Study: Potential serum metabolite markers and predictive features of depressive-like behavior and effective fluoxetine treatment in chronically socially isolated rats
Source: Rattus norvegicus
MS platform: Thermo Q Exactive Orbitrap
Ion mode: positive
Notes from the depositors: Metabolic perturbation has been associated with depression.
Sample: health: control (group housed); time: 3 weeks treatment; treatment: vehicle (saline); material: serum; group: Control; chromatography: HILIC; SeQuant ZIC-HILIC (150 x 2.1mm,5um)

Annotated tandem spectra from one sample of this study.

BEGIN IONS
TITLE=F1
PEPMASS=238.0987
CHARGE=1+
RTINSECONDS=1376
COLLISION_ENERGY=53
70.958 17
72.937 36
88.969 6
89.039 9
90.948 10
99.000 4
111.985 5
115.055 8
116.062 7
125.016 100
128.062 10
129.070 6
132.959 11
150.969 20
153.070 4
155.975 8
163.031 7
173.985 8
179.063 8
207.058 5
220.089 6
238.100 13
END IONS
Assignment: Ion formula C13H17ClNO+; adduct and structure open. Class: Benzene and substituted derivatives. Confidence 1.00.
Annotated peaks: 89.039 C7H5+ (loss of C6H12ClNO); 99.000 C5H4Cl+ (loss of C8H13NO); 115.055 C9H7+ (loss of C4H10ClNO); 125.016 C7H6Cl+ (loss of C6H11NO); 128.062 C10H8+•; 129.070 C10H9+ (loss of C3H8ClNO); 163.031 C10H8Cl+ (loss of C3H9NO); 179.063 C11H12Cl+ (loss of C2H5NO); 207.058 C12H12ClO+ (loss of CH5N); 220.089 C13H15ClN+ (loss of H2O); 238.100 precursor

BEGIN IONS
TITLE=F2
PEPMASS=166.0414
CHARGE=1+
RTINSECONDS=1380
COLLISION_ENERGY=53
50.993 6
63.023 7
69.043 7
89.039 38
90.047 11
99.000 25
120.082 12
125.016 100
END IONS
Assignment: Ion formula C9H9ClN+; adduct and structure open. Class: Benzene and substituted derivatives. Confidence 0.99.
Annotated peaks: 63.023 C5H3+ (loss of C4H6ClN); 89.039 C7H5+ (loss of C2H4ClN); 90.047 C7H6+•; 99.000 C5H4Cl+ (loss of C4H5N); 125.016 C7H6Cl+ (loss of C2H3N)

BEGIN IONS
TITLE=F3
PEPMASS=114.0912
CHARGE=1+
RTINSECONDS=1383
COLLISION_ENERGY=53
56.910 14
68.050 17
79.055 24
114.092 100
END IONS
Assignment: Ion formula C6H12NO+; adduct and structure open. Confidence 0.98.
Annotated peaks: 68.050 C4H6N+ (loss of C2H6O); 79.055 C6H7+ (loss of H2O + NH3); 114.092 precursor
Candidates for C6H11NO [M+H]+, with the chance of each: 8-oxa-3-azabicyclo[3.2.1]octane, C1CC2CNCC1O2 (0.12); 3-oxa-8-azabicyclo[3.2.1]octane, C1CC2COCC1N2 (0.07); 7-oxabicyclo[2.2.1]heptan-2-amine, NC1CC2CCC1O2 (0.06); 2-hydroxy-2-azaspiro[3.3]heptane, ON1CC2(CCC2)C1 (0.03); not listed (0.72)
